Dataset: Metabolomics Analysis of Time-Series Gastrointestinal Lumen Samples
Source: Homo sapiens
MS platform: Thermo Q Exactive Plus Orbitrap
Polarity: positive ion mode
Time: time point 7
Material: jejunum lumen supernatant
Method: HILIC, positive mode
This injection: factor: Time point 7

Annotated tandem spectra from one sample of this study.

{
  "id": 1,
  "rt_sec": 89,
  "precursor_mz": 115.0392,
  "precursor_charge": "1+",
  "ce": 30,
  "peaks": [[59.0495, 705, "C3H7O+"], [70.0735, 83], [72.0811, 202], [80.0577, 83], [87.0443, 1000, "C4H7O2+"], [97.0844, 64], [115.0393, 473, "C5H7O3+ (precursor)"]]
}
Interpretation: The ion is C5H7O3+.
Structure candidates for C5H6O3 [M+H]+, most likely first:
CC1=C(O)C(=O)CO1, p=0.14
not listed, p=0.86

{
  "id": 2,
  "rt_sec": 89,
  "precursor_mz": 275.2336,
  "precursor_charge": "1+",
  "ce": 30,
  "peaks": [[83.0859, 22], [149.1329, 30], [166.1604, 26], [167.1438, 21], [212.1651, 1000, "C12H22NO2+"], [230.1762, 90, "C12H24NO3+"]]
}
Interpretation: C14H31N2O3+; most likely C14H27NO3 as [M+NH4]+. No structure assigned.
Structure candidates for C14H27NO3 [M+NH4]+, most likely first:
12-(dimethylamino)-12-oxododecanoic acid, CN(C)C(=O)CCCCCCCCCCC(=O)O, p=0.25
12-(ethylamino)-12-oxododecanoic acid, CCNC(=O)CCCCCCCCCCC(=O)O, p=0.21
N-Lauroylglycine, CCCCCCCCCCCC(=O)NCC(=O)O, p=0.03
not listed, p=0.51

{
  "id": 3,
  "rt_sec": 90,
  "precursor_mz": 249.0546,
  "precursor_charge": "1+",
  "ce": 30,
  "peaks": [[110.0604, 32], [152.0710, 1000, "C8H10NO2+ (piece *Oc1ccc(NC(C)=O)cc1)"], [232.0280, 967, "C8H10NO5S+"]]
}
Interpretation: [M+NH4]+ of C8H9NO5S: Paracetamol sulfate, CC(=O)Nc1ccc(OS(=O)(=O)O)cc1. Likely class: Organic sulfuric acids and derivatives.
Structure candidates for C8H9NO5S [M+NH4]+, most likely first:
Paracetamol sulfate, CC(=O)Nc1ccc(OS(=O)(=O)O)cc1, p=0.96
not listed, p=0.04

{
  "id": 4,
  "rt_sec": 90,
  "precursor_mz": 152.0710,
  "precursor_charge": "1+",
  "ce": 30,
  "peaks": [[110.0603, 609, "C6H8NO+"], [134.0604, 15], [152.0709, 1000, "C8H10NO2+ (precursor)"]]
}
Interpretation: The ion is C8H10NO2+. May be an in-source fragment.

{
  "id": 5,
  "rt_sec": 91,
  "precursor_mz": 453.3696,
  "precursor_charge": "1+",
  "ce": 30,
  "peaks": [[209.2016, 62, "C13H25N2+"], [210.1856, 1000, "C13H24NO+"], [226.1805, 61, "C13H24NO2+"], [227.2122, 299, "C13H27N2O+"], [417.3484, 51, "C26H45N2O2+"], [418.3323, 51, "C26H44NO3+"], [435.3588, 73, "C26H47N2O3+"], [436.3432, 40, "C26H46NO4+"], [453.3695, 95, "C26H49N2O4+ (precursor)"]]
}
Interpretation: Ion formula probably C26H49N2O4+.

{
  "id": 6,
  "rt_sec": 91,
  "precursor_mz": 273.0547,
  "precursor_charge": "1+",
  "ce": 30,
  "peaks": [[152.0709, 1000, "C8H10NO2+"], [166.2099, 79], [184.1202, 75], [232.0283, 951, "C8H10NO5S+"]]
}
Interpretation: The ion is C10H13N2O5S+.

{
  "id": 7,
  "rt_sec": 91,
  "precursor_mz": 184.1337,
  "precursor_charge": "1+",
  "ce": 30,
  "peaks": [[67.0545, 83, "C5H7+"], [69.0701, 322, "C5H9+"], [79.0544, 101, "C6H7+"], [81.0700, 275, "C6H9+"], [86.0602, 99, "C4H8NO+"], [93.0701, 286, "C7H9+"], [95.0858, 134, "C7H11+"], [97.0650, 153, "C6H9O+"], [97.1014, 352, "C7H13+"], [100.0759, 142, "C5H10NO+"], [107.0858, 141, "C8H11+"], [111.1170, 136, "C8H15+"], [121.1014, 948, "C9H13+"], [138.1281, 501, "C9H16N+"], [139.1120, 601, "C9H15O+"], [149.0964, 205, "C10H13O+"], [156.1386, 313, "C9H18NO+"], [184.1336, 1000, "C10H18NO2+ (precursor)"]]
}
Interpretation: The ion is C10H18NO2+.

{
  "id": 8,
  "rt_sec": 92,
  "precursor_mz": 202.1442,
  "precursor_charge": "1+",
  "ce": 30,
  "peaks": [[69.0702, 48, "C5H9+"], [81.0701, 54, "C6H9+"], [93.0698, 38], [95.0856, 20], [97.0649, 23], [97.1014, 50, "C7H13+"], [100.0756, 22], [107.0856, 25], [111.1169, 26], [121.1014, 266, "C9H13+"], [138.1282, 115, "C9H16N+"], [139.1121, 199, "C9H15O+"], [149.0968, 82, "C10H13O+"], [156.1387, 147, "C9H18NO+"], [166.1232, 29], [167.1068, 30], [184.1337, 1000, "C10H18NO2+"], [185.1178, 32]]
}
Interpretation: The ion is C10H20NO3+.

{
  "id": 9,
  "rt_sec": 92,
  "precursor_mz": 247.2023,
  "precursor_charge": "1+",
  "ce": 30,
  "peaks": [[124.0874, 75], [184.1337, 1000, "C10H18NO2+"], [192.1265, 38], [197.1059, 100], [197.1263, 57], [202.1442, 151, "C10H20NO3+"]]
}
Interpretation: The ion is C12H27N2O3+.

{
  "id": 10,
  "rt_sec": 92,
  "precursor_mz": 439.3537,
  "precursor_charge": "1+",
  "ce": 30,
  "peaks": [[95.0856, 28], [149.1320, 29], [195.1867, 38], [196.1700, 1000, "C12H22NO+"], [197.2085, 23], [197.2266, 96, "C14H29+"], [209.2003, 28], [210.1857, 853, "C13H24NO+"], [212.1657, 27], [213.1965, 425, "C12H25N2O+"], [226.1807, 98, "C13H24NO2+"], [227.2126, 245, "C13H27N2O+"], [304.1819, 26], [403.3330, 124, "C25H43N2O2+"], [404.3170, 118, "C25H42NO3+"], [421.3436, 156, "C25H45N2O3+"], [422.3293, 78], [439.3564, 223, "C25H47N2O4+ (precursor)"]]
}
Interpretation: The ion is C25H47N2O4+.

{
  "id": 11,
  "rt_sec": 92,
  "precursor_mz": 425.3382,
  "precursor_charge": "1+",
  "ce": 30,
  "peaks": [[154.1227, 50, "C9H16NO+"], [171.1494, 43, "C9H19N2O+"], [181.1711, 76, "C11H21N2+"], [182.1543, 823, "C11H20NO+"], [196.1701, 84, "C12H22NO+"], [198.1498, 59, "C11H20NO2+"], [199.1808, 481, "C11H23N2O+"], [209.2020, 65, "C13H25N2+"], [210.1857, 1000, "C13H24NO+"], [213.1962, 39], [226.1806, 85, "C13H24NO2+"], [227.2124, 334, "C13H27N2O+"], [238.2170, 48, "C15H28NO+"], [389.3173, 156, "C24H41N2O2+"], [390.3013, 98, "C24H40NO3+"], [407.3276, 226, "C24H43N2O3+"], [408.3111, 113, "C24H42NO4+"], [425.3394, 240, "C24H45N2O4+ (precursor)"]]
}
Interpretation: C24H45N2O4+; most likely C24H44N2O4 as [M+H]+. No structure assigned.

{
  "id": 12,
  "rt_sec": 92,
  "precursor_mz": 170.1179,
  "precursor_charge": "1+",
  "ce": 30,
  "peaks": [[55.0546, 296, "C4H7+"], [57.0702, 106, "C4H9+"], [67.0545, 226, "C5H7+"], [79.0544, 276, "C6H7+"], [81.0700, 110, "C6H9+"], [83.0857, 619, "C6H11+"], [86.0602, 115, "C4H8NO+"], [93.0701, 173, "C7H9+"], [97.1014, 962, "C7H13+"], [100.1122, 116, "C6H14N+"], [107.0857, 835, "C8H11+"], [109.1013, 100, "C8H13+"], [124.1124, 410, "C8H14N+"], [125.0964, 1000, "C8H13O+"], [135.0807, 454, "C9H11O+"], [142.1230, 436, "C8H16NO+"], [153.0913, 230, "C9H13O2+"], [170.1178, 840, "C9H16NO2+ (precursor)"]]
}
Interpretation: The ion is C9H16NO2+.

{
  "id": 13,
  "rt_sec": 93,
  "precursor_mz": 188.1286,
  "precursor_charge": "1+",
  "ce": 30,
  "peaks": [[55.0546, 29], [67.0544, 35], [79.0545, 30], [83.0857, 85, "C6H11+"], [93.0700, 22], [97.1014, 166, "C7H13+"], [107.0857, 186, "C8H11+"], [109.1012, 22], [110.0242, 31], [124.1124, 81, "C8H14N+"], [125.0964, 289, "C8H13O+"], [135.0807, 204, "C9H11O+"], [142.1229, 192, "C8H16NO+"], [152.1075, 66, "C9H14NO+"], [153.0913, 169, "C9H13O2+"], [170.1179, 1000, "C9H16NO2+"], [171.1019, 34]]
}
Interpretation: The ion is C9H18NO3+. Likely class: Fatty Acyls.

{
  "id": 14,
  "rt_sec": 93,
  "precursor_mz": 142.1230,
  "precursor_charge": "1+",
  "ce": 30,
  "peaks": [[54.0422, 72], [55.0546, 386, "C4H7+"], [57.0703, 129, "C4H9+"], [69.0702, 73, "C5H9+"], [83.0857, 863, "C6H11+"], [86.0606, 194, "C4H8NO+"], [86.0966, 510, "C5H12N+"], [96.0528, 341], [97.1015, 1000, "C7H13+"], [100.1121, 203, "C6H14N+"], [106.0480, 82], [107.0866, 66, "C8H11+"], [113.9643, 81], [125.0963, 519, "C8H13O+"], [130.1555, 58], [131.9742, 87], [142.1229, 906, "C8H16NO+ (precursor)"]]
}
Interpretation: The ion is C8H16NO+.

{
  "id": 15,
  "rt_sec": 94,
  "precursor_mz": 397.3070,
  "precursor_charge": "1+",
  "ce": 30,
  "peaks": [[109.1012, 52, "C8H13+"], [153.1391, 28], [154.1230, 503, "C9H16NO+"], [170.1178, 45, "C9H16NO2+"], [171.1495, 420, "C9H19N2O+"], [182.1544, 101, "C11H20NO+"], [199.1805, 61, "C11H23N2O+"], [209.2016, 61, "C13H25N2+"], [210.1857, 1000, "C13H24NO+"], [226.1808, 29], [227.2123, 274, "C13H27N2O+"], [272.1286, 202], [361.2845, 103], [362.2697, 58, "C22H36NO3+"], [379.2966, 153, "C22H39N2O3+"], [380.2816, 62, "C22H38NO4+"], [397.3071, 146, "C22H41N2O4+ (precursor)"]]
}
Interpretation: The ion is C22H41N2O4+.

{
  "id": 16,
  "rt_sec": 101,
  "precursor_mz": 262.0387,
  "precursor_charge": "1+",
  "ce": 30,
  "peaks": [[108.0446, 422, "C6H6NO+"], [140.0709, 93, "C7H10NO2+"], [150.0553, 41, "C8H8NO2+"], [167.0582, 36], [181.0737, 20], [182.0816, 1000, "C9H12NO3+"], [262.0388, 188, "C9H12NO6S+ (precursor)"]]
}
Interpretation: C9H12NO6S+; most likely C9H11NO6S as [M+H]+. No structure assigned.
Structure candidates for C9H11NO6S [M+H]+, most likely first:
(4-acetamido-2-methoxyphenyl) hydrogen sulfate, COc1cc(NC(C)=O)ccc1OS(=O)(=O)O, p=0.44
COc1ccc(NC(C)=O)cc1OS(=O)(=O)O (in silico), p=0.08
not listed, p=0.48

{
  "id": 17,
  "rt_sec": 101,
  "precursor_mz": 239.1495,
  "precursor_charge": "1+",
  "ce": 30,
  "peaks": [[89.0599, 1000, "C4H9O2+"], [107.0705, 41, "C4H11O3+"], [133.0862, 411, "C6H13O3+"], [151.0975, 29], [177.1128, 40, "C8H17O4+"], [195.1243, 22], [239.1496, 119, "C10H23O6+ (precursor)"]]
}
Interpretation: The ion is C10H23O6+. Likely class: Organooxygen compounds.

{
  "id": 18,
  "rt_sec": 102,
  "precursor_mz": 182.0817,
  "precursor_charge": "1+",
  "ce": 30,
  "peaks": [[108.0446, 1000, "C6H6NO+"], [140.0710, 204, "C7H10NO2+"], [150.0551, 61, "C8H8NO2+"], [182.0816, 722, "C9H12NO3+ (precursor)"]]
}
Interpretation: The ion is C9H12NO3+.

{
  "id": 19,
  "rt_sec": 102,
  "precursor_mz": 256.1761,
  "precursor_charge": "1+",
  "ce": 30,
  "peaks": [[89.0599, 1000, "C4H9O2+ (piece *CCOCCO)"], [133.0862, 688, "C6H13O3+ (piece *CCOCCOCCO)"], [151.0968, 55, "C6H15O4+ (piece *OCCOCCOCCO)"], [174.0527, 33], [177.1126, 101, "C8H17O4+ (piece *CCOCCOCCOCCO)"], [239.1496, 847, "C10H23O6+"]]
}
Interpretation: [M+NH4]+ of C10H22O6: pentaethylene glycol, OCCOCCOCCOCCOCCO. Likely class: Organooxygen compounds.
Structure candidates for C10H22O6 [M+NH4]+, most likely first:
pentaethylene glycol, OCCOCCOCCOCCOCCO, p=0.91
not listed, p=0.09

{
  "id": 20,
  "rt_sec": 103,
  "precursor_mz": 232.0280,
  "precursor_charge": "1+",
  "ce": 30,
  "peaks": [[110.0603, 113, "C6H8NO+"], [152.0709, 1000, "C8H10NO2+ (piece *Oc1ccc(NC(C)=O)cc1)"], [232.0280, 202, "C8H10NO5S+ (precursor)"]]
}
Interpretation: [M+H]+ of C8H9NO5S: Paracetamol sulfate, CC(=O)Nc1ccc(OS(=O)(=O)O)cc1. Likely class: Organic sulfuric acids and derivatives.
Structure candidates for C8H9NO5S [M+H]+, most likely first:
Paracetamol sulfate, CC(=O)Nc1ccc(OS(=O)(=O)O)cc1, p=0.91
not listed, p=0.09
